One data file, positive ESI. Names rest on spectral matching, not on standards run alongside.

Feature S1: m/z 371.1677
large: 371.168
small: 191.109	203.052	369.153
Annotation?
Ion C16H28NaO8+, likely [M+Na]+ of C16H28O8; structure open. Confidence 0.99. Eluted at 81 s.
Candidates for C16H28O8 [M+Na]+, with the chance of each: 2,4,7-Thujanetriol 4-glucoside, CC1(OC2OC(CO)C(O)C(O)C2O)CC(O)C2(C(C)(C)O)CC12, p=12%; CC(C)=C1CCC(C)(O)C(O)C1OC1OC(CO)C(O)C(O)C1O, p=5%; something else, p=83%
Peak formulas, by exact mass: m/z 203.052 C6H12NaO6+ loss of C10H16O2; m/z 371.168 precursor

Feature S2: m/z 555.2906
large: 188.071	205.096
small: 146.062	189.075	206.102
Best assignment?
No annotation. Eluted at 59 s.

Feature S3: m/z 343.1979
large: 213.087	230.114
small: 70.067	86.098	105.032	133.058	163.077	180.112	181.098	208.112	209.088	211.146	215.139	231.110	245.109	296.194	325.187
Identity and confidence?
Ion C15H27N4O5+, likely [M+H]+ of C15H26N4O5; structure open. Confidence 0.98. Eluted at 28 s.
Peak formulas, by exact mass: m/z 163.077 C10H11O2+ loss of C5H16N4O3; m/z 181.098 C9H13N2O2+ loss of C6H14N2O3; m/z 209.088 C5H13N4O5+ loss of C10H14; m/z 213.087 C9H13N2O4+ loss of C6H14N2O; m/z 215.139 C10H19N2O3+ loss of C5H8N2O2; m/z 230.114 C9H16N3O4+ loss of C6H11NO; m/z 231.110 C8H15N4O4+ loss of C7H12O; m/z 325.187 C15H25N4O4+ loss of H2O

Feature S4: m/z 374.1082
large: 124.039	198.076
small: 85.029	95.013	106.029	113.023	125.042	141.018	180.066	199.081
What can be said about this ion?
Ion C15H20NO10+, likely [M+H]+ of C15H19NO10; structure open. Likely class: Organooxygen compounds. Confidence 0.97. Eluted at 29 s.
Candidates for C15H19NO10 [M+H]+, with the chance of each: O=C(OCC(O)COC1OC(C(=O)O)C(O)C(O)C1O)c1cccnc1 (in silico), p=15%; O=C(OCC(CO)OC1OC(C(=O)O)C(O)C(O)C1O)c1cccnc1 (in silico), p=6%; something else, p=79%
Peak formulas, by exact mass: m/z 85.029 C4H5O2+; m/z 106.029 C6H4NO+; m/z 113.023 C5H5O3+; m/z 124.039 C6H6NO2+; m/z 180.066 C9H10NO3+ loss of C6H10O7; m/z 198.076 C9H12NO4+ loss of C6H8O6

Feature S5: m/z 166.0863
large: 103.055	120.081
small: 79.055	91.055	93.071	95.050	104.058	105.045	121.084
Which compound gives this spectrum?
C9H11NO2, seen as [M+H]+. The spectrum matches Phenylalanine, c1cccc(CC(N)C(=O)O)c1 (MSI level 2). Belongs to Organic acids and derivatives / Carboxylic acids and derivatives. Eluted at 30 s.
Peak formulas, by exact mass: m/z 79.055 C6H7+ loss of C3H5NO2; m/z 91.055 C7H7+ benzyl/tropylium; m/z 93.071 C7H9+ loss of C2H3NO2; m/z 95.050 C6H7O+ loss of C3H5NO; m/z 103.055 C8H7+ loss of CH5NO2; m/z 120.081 C8H10N+ phenylalanine immonium

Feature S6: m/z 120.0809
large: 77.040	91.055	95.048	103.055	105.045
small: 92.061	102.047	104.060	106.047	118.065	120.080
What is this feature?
Composition C8H10N+; not identified further. Possibly formed in the source. Confidence 1.00. Eluted at 32 s.
Peak formulas, by exact mass: m/z 77.040 C6H5+ loss of C2H5N; m/z 91.055 C7H7+ loss of CH3N; m/z 103.055 C8H7+ loss of NH3

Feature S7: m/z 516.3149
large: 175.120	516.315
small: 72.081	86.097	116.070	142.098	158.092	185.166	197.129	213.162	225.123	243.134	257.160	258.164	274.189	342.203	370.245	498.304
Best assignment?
Ion C22H42N7O7+, likely [M+H]+ of C22H41N7O7; structure open. Confidence 0.95. Eluted at 178 s.
Peak formulas, by exact mass: m/z 72.081 C4H10N+; m/z 86.097 C5H12N+; m/z 116.070 C5H10NO2+; m/z 142.098 C6H12N3O+; m/z 175.120 C6H15N4O2+; m/z 185.166 C10H21N2O+; m/z 197.129 C10H17N2O2+; m/z 225.123 C11H17N2O3+; m/z 243.134 C11H19N2O4+; m/z 257.160 C9H19N7O2+•; m/z 274.189 C11H24N5O3+; m/z 342.203 C16H28N3O5+ loss of C6H14N4O2; m/z 370.245 C17H32N5O4+ loss of C5H10N2O3; m/z 498.304 C22H40N7O6+ loss of H2O; m/z 516.315 precursor

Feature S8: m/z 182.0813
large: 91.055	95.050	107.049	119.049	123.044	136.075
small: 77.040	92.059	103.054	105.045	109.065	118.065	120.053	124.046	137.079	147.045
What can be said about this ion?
Putatively Tyrosine (C9H11NO3, [M+H]+): c1cc(O)ccc1CC(N)C(=O)O. Belongs to Organic acids and derivatives / Carboxylic acids and derivatives. Eluted at 20 s.
Peak formulas, by exact mass: m/z 91.055 C7H7+ benzyl/tropylium; m/z 95.050 C6H7O+ loss of C3H5NO2; m/z 103.054 C8H7+ loss of CH5NO3; m/z 107.049 C7H7O+ hydroxybenzyl; m/z 109.065 C7H9O+ loss of C2H3NO2; m/z 118.065 C8H8N+ loss of CH2O2 + H2O; m/z 119.049 C8H7O+ loss of CH5NO2; m/z 123.044 C7H7O2+ loss of C2H5NO; m/z 136.075 C8H10NO+ tyrosine immonium; m/z 147.045 C9H7O2+ loss of H2O + NH3

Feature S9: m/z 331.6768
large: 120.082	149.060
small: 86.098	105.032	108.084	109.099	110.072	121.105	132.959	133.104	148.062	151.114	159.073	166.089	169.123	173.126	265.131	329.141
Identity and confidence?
No annotation. Eluted at 33 s.

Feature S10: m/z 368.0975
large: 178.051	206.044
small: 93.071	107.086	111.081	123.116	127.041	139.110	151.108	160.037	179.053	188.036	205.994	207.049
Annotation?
Ion C16H18NO9+, likely [M+H]+ of C16H17NO9; structure open. Confidence 0.96. Eluted at 42 s.
Candidates for C16H17NO9 [M+H]+, with the chance of each: Xanthurenate-8-O-glucoside, O=C(O)c1cc(O)c2cccc(OC3OC(CO)C(O)C(O)C3O)c2n1, p=19%; O=C(O)c1cc(OC2OC(CO)C(O)C(O)C2O)c2cccc(O)c2n1, p=3%; something else, p=78%
Peak formulas, by exact mass: m/z 107.086 C8H11+; m/z 111.081 C7H11O+; m/z 178.051 C9H8NO3+ loss of C7H10O6; m/z 206.044 C10H8NO4+ loss of C6H10O5

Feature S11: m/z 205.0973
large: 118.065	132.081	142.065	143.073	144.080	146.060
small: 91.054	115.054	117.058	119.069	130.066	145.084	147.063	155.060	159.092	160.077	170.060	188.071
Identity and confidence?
Neutral formula C11H12N2O2 ([M+H]+); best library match Tryptophan, SMILES NC(Cc1c[nH]c2ccccc12)C(=O)O. Compound class: Organoheterocyclic compounds / Indoles and derivatives. Eluted at 55 s.
Peak formulas, by exact mass: m/z 91.054 C7H7+ loss of C4H6N2O2; m/z 115.054 C9H7+ loss of C2H6N2O2; m/z 117.058 C8H7N+•; m/z 118.065 C8H8N+ loss of C3H5NO2; m/z 130.066 C9H8N+ indolylmethyl (quinolinium); m/z 132.081 C9H10N+ loss of C2H3NO2; m/z 142.065 C10H8N+ loss of CH5NO2; m/z 143.073 C10H9N+•; m/z 146.060 C9H8NO+ loss of C2H5NO; m/z 159.092 C10H11N2+ tryptophan immonium; m/z 170.060 C11H8NO+ loss of H2O + NH3; m/z 188.071 C11H10NO2+ loss of NH3

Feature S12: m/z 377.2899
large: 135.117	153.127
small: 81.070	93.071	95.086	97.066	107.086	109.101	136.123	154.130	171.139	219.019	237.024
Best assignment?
Composition C20H41O6+; not identified further. Confidence 1.00. Eluted at 125 s.
Candidates for C10H20O3 [2M+H]+, with the chance of each: p-Menthane-1,2,8-triol, CC(C)(O)C1CCC(C)(O)C(O)C1, p=17%; Mullilam diol, CC(C)C1(O)CCC(C)(O)C(O)C1, p=7%; 4-(2-hydroxypropan-2-yl)-1-methylcyclohexane-1,3-diol, CC1(O)CCC(C(C)(C)O)C(O)C1, p=3%; something else, p=73%
Peak formulas, by exact mass: m/z 95.086 C7H11+; m/z 107.086 C8H11+; m/z 109.101 C8H13+; m/z 135.117 C10H15+; m/z 153.127 C10H17O+; m/z 171.139 C10H19O2+

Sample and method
Source given for the study: food metagenome
Acquired on: maXis
Study design: Untargeted metabolomics survey of many fruits, vegetables and herbs as part of the Global FoodOmics project. Each food item is extracted with ethanol and profiled by LC-MS/MS, with solvent blanks between samples.
Preparation in this study: Standard ethanol extraction; C18 reversed-phase UHPLC; Bruker maXis Impact Q-TOF, positive polarity LC-MS/MS.
Run details: material: raw ginger; method: C18 RP-UHPLC, positive mode LC-MS/MS, Bruker maXis Impact; extract: ethanol
Project: GFOP - Food - Plate2 fruit vegetable
MassIVE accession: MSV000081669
